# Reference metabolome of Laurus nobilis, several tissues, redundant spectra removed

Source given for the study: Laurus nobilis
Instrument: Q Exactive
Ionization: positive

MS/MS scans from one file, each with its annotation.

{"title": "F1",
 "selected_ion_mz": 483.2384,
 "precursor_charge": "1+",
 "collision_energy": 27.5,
 "msms": [[55.055,9.6,"C4H7+"],[67.055,14.5,"C5H7+"],[69.034,15.5,"C4H5O+"],[69.071,8.5,"C5H9+"],[79.055,8.2,"C6H7+"],[81.071,18.4,"C6H9+"],[91.055,11.9,"C7H7+"],[93.071,14.5,"C7H9+"],[95.086,19.9,"C7H11+"],[105.070,13.5,"C8H9+"],[107.086,17.4,"C8H11+"],[109.102,11.0,"C8H13+"],[119.050,8.9,"C8H7O+"],[119.086,16.5,"C9H11+"],[121.065,7.9,"C8H9O+"],[121.102,13.0,"C9H13+"],[123.044,95.8,"C7H7O2+"],[133.102,21.1,"C10H13+"],[135.117,12.2,"C10H15+"],[147.044,36.8,"C9H7O2+"],[149.060,8.3,"C9H9O2+"],[151.039,9.6,"C8H7O3+"],[161.060,9.9,"C10H9O2+"],[165.055,100.0,"C9H9O3+"],[175.149,19.8,"C13H19+"],[177.055,20.1,"C10H9O3+"],[179.070,8.4,"C10H11O3+"],[189.054,10.1,"C11H9O3+"],[191.071,28.1,"C11H11O3+"],[193.086,9.6,"C11H13O3+"],[207.065,13.7,"C11H11O4+"],[313.181,16.5,"C20H25O3+"],[317.102,74.8,"C17H17O6+"],[331.191,13.0,"C20H27O4+"],[341.101,8.0],[465.227,8.7,"C28H33O6+ (loss of H2O)"]]}
The ion is C28H35O7+. Estimated probability 0.92.

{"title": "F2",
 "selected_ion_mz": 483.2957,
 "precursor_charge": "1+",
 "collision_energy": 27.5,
 "msms": [[55.055,25.5,"C4H7+"],[67.055,100.0,"C5H7+"],[69.034,38.2,"C4H5O+"],[69.071,22.5,"C5H9+"],[79.055,68.8,"C6H7+"],[81.034,23.9,"C5H5O+"],[81.071,98.0,"C6H9+"],[83.050,20.3,"C5H7O+"],[91.055,43.6,"C7H7+"],[93.071,93.3,"C7H9+"],[95.050,24.5,"C6H7O+"],[95.086,79.1,"C7H11+"],[97.029,84.9,"C5H5O2+"],[105.070,55.5,"C8H9+"],[107.086,54.1,"C8H11+"],[109.102,40.2,"C8H13+"],[111.045,30.7,"C6H7O2+"],[117.070,25.2,"C9H9+"],[119.086,37.7,"C9H11+"],[121.101,48.4,"C9H13+"],[123.117,18.6,"C9H15+"],[127.039,25.3,"C6H7O3+"],[131.086,37.9,"C10H11+"],[133.101,35.4,"C10H13+"],[135.117,42.9,"C10H15+"],[145.102,30.3,"C11H13+"],[147.117,29.4,"C11H15+"],[149.133,21.1,"C11H17+"],[159.117,36.1,"C12H15+"],[169.050,30.9,"C8H9O4+"],[173.133,23.9,"C13H17+"],[243.211,27.4,"C18H27+"],[261.222,90.6,"C18H29O+"],[447.278,20.1],[465.288,21.4],[483.298,23.8,"C26H43O8+ (precursor)"]]}
The ion is C26H43O8+. Estimated probability 0.99.

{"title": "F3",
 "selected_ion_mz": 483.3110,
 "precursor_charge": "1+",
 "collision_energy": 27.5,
 "msms": [[67.055,34.5,"C5H7+"],[79.055,34.4,"C6H7+"],[81.071,54.8,"C6H9+"],[91.055,41.6,"C7H7+"],[93.071,52.7,"C7H9+"],[95.086,49.7,"C7H11+"],[105.070,84.2,"C8H9+"],[107.086,62.0,"C8H11+"],[109.102,23.9,"C8H13+"],[117.070,40.7,"C9H9+"],[119.086,65.0,"C9H11+"],[121.101,42.1,"C9H13+"],[131.086,46.4,"C10H11+"],[133.101,34.0,"C10H13+"],[135.116,25.7,"C10H15+"],[143.085,30.4,"C11H11+"],[145.101,65.1,"C11H13+"],[147.117,33.9,"C11H15+"],[155.086,22.4,"C12H11+"],[157.101,47.2,"C12H13+"],[159.117,83.1,"C12H15+"],[161.133,45.5,"C12H17+"],[169.101,28.9,"C13H13+"],[171.117,25.5,"C13H15+"],[173.133,23.2,"C13H17+"],[183.117,19.2,"C14H15+"],[185.132,23.3,"C14H17+"],[197.132,25.9],[201.164,20.0,"C15H21+"],[223.148,19.1,"C17H19+"],[269.154,19.8,"C18H21O2+"],[419.294,25.9,"C29H39O2+ (loss of CH2O2 + H2O)"],[437.305,44.2,"C29H41O3+ (loss of CH2O2)"],[447.293,32.6],[465.302,58.1,"C30H41O4+ (loss of H2O)"],[483.312,100.0,"C30H43O5+ (precursor)"]]}
The ion is C30H43O5+. Estimated probability 0.99.

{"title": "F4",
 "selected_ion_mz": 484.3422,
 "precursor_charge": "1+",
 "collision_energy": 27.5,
 "msms": [[57.071,16.2,"C4H9+"],[67.055,30.2,"C5H7+"],[69.071,25.3,"C5H9+"],[79.055,40.6,"C6H7+"],[81.071,80.1,"C6H9+"],[91.055,45.8,"C7H7+"],[93.070,43.0,"C7H9+"],[95.086,57.8,"C7H11+"],[105.070,80.8,"C8H9+"],[107.086,54.1,"C8H11+"],[109.101,49.7,"C8H13+"],[117.070,29.6,"C9H9+"],[119.086,96.9,"C9H11+"],[121.101,44.6,"C9H13+"],[123.117,18.6,"C9H15+"],[129.070,21.8,"C10H9+"],[131.086,36.5,"C10H11+"],[133.101,36.9,"C10H13+"],[135.117,17.5,"C10H15+"],[143.086,22.2,"C11H11+"],[145.101,54.4,"C11H13+"],[147.117,75.7,"C11H15+"],[149.133,21.0],[155.086,21.9,"C12H11+"],[157.101,62.8,"C12H13+"],[159.117,87.5,"C12H15+"],[161.133,34.4,"C12H17+"],[171.117,17.9,"C13H15+"],[183.117,33.9,"C14H15+"],[185.132,16.3],[201.164,21.8],[203.180,100.0],[229.123,29.6],[339.196,27.0],[431.292,17.9],[449.304,78.2]]}
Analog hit: Zizyberanalic acid | C=C(C)C1CCC2(C(=O)O)CCC3(C)C(CCC4C5(C)C(C=O)C(O)C(C)(C)C5CCC43C)C12 | [M+NH4]+ | delta -4.0313 | -H4. Ion C30H46NO4+, neutral C30H42O4. Likely change: four fewer hydrogens (two more double bonds or rings). The scaffold is a hypothesis.

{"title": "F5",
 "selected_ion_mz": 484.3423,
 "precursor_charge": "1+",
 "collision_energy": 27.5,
 "msms": [[67.055,28.0,"C5H7+"],[69.071,15.8,"C5H9+"],[79.055,22.5,"C6H7+"],[81.071,49.3,"C6H9+"],[91.055,41.1,"C7H7+"],[93.070,40.8,"C7H9+"],[95.050,22.0,"C6H7O+"],[95.086,37.5,"C7H11+"],[105.070,70.1,"C8H9+"],[107.086,48.0,"C8H11+"],[109.102,23.7,"C8H13+"],[117.070,21.7,"C9H9+"],[119.086,54.7,"C9H11+"],[121.101,30.6,"C9H13+"],[129.070,18.5,"C10H9+"],[131.086,46.0,"C10H11+"],[133.101,31.2,"C10H13+"],[135.117,15.2,"C10H15+"],[142.078,21.0,"C11H10+•"],[143.085,29.0,"C11H11+"],[145.101,57.1,"C11H13+"],[147.117,23.3,"C11H15+"],[155.086,17.5,"C12H11+"],[157.101,38.6,"C12H13+"],[159.117,65.8,"C12H15+"],[161.133,22.5,"C12H17+"],[168.093,16.4,"C13H12+•"],[173.133,17.6,"C13H17+"],[183.117,39.0,"C14H15+"],[185.133,19.8,"C14H17+"],[201.164,100.0,"C15H21+"],[203.179,36.0,"C15H23+"],[211.112,17.8,"C15H15O+"],[219.175,28.3,"C15H23O+"],[229.122,28.6,"C15H17O2+"],[431.294,21.2]]}
Likely formula C30H42O4 ([M+NH4]+, ion C30H46NO4+). Estimated probability 0.99.

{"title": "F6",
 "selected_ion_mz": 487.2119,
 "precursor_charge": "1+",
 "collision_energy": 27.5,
 "msms": [[81.071,9.1,"C6H9+"],[91.055,10.7,"C7H7+"],[93.071,10.1,"C7H9+"],[105.070,15.3,"C8H9+"],[107.086,6.3,"C8H11+"],[119.086,9.7,"C9H11+"],[129.070,10.0,"C10H9+"],[131.086,10.4,"C10H11+"],[143.086,8.5,"C11H11+"],[145.065,8.1,"C10H9O+"],[145.102,7.4,"C11H13+"],[155.086,10.3,"C12H11+"],[157.101,11.6,"C12H13+"],[159.080,8.9,"C11H11O+"],[165.070,8.6,"C13H9+"],[166.078,8.3,"C13H10+•"],[167.086,9.7,"C13H11+"],[169.102,10.5,"C13H13+"],[171.081,7.0,"C12H11O+"],[181.101,9.4,"C14H13+"],[183.081,11.2,"C13H11O+"],[185.096,14.5,"C13H13O+"],[195.080,7.1,"C14H11O+"],[197.096,9.5,"C14H13O+"],[209.097,27.8,"C15H13O+"],[211.112,7.9,"C15H15O+"],[213.091,8.9,"C14H13O2+"],[227.107,6.4,"C15H15O2+"],[237.091,8.0,"C16H13O2+"],[243.101,8.2],[255.100,7.0],[423.196,9.0,"C29H27O3+ (loss of CH2O2 + H2O)"],[441.208,13.5,"C29H29O4+ (loss of CH2O2)"],[451.192,7.8,"C30H27O4+ (loss of 2 H2O)"],[469.201,12.5,"C30H29O5+ (loss of H2O)"],[487.212,100.0,"C30H31O6+ (precursor)"]]}
The ion is C30H31O6+. Estimated probability 0.99.

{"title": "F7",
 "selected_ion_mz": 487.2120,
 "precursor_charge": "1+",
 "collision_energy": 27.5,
 "msms": [[81.071,7.2,"C6H9+"],[91.055,10.2,"C7H7+"],[105.070,14.4,"C8H9+"],[117.070,7.6,"C9H9+"],[129.070,9.7,"C10H9+"],[131.086,9.5,"C10H11+"],[141.070,8.2,"C11H9+"],[143.086,8.1,"C11H11+"],[145.065,11.6,"C10H9O+"],[155.086,13.0,"C12H11+"],[157.101,10.5,"C12H13+"],[159.081,10.9,"C11H11O+"],[165.070,13.7,"C13H9+"],[166.078,10.6,"C13H10+•"],[167.086,11.8,"C13H11+"],[169.101,9.5,"C13H13+"],[171.081,9.5,"C12H11O+"],[181.101,14.4,"C14H13+"],[183.081,20.1,"C13H11O+"],[185.096,19.1,"C13H13O+"],[195.081,9.7,"C14H11O+"],[197.096,15.4,"C14H13O+"],[209.096,43.2,"C15H13O+"],[211.112,13.1,"C15H15O+"],[213.091,8.7,"C14H13O2+"],[227.107,8.7,"C15H15O2+"],[237.091,13.4,"C16H13O2+"],[243.101,15.5,"C15H15O3+"],[255.101,9.6,"C16H15O3+"],[257.118,8.9,"C16H17O3+"],[259.094,7.3],[423.196,13.2,"C29H27O3+ (loss of CH2O2 + H2O)"],[441.207,23.8,"C29H29O4+ (loss of CH2O2)"],[451.192,9.2,"C30H27O4+ (loss of 2 H2O)"],[469.201,13.6,"C30H29O5+ (loss of H2O)"],[487.212,100.0,"C30H31O6+ (precursor)"]]}
The ion is C30H31O6+. Estimated probability 0.99.

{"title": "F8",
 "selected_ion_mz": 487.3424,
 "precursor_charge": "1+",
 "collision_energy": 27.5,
 "msms": [[55.055,6.0,"C4H7+"],[67.055,11.8,"C5H7+"],[69.071,6.9,"C5H9+"],[79.055,8.0,"C6H7+"],[81.071,19.6,"C6H9+"],[91.055,15.9,"C7H7+"],[93.071,15.5,"C7H9+"],[95.086,22.7,"C7H11+"],[105.070,48.2,"C8H9+"],[107.086,16.4,"C8H11+"],[109.102,19.7,"C8H13+"],[117.071,5.4,"C9H9+"],[119.086,38.7,"C9H11+"],[121.102,18.7,"C9H13+"],[123.117,9.6,"C9H15+"],[131.086,12.1,"C10H11+"],[133.101,18.6,"C10H13+"],[143.086,8.3,"C11H11+"],[145.101,32.1,"C11H13+"],[147.117,61.2,"C11H15+"],[149.133,9.0,"C11H17+"],[157.102,5.5,"C12H13+"],[159.117,9.4,"C12H15+"],[161.133,15.7,"C12H17+"],[171.117,5.6,"C13H15+"],[173.096,7.3,"C12H13O+"],[185.133,15.4,"C14H17+"],[187.149,5.3,"C14H19+"],[191.107,6.4,"C12H15O2+"],[203.143,5.2,"C14H19O+"],[203.180,56.8,"C15H23+"],[221.191,15.3,"C15H25O+"],[231.138,10.4,"C15H19O2+"],[249.149,41.8,"C15H21O3+"],[267.159,100.0,"C15H23O4+"],[487.347,6.9,"C30H47O5+ (precursor)"]]}
The ion is C30H47O5+. Estimated probability 0.98.
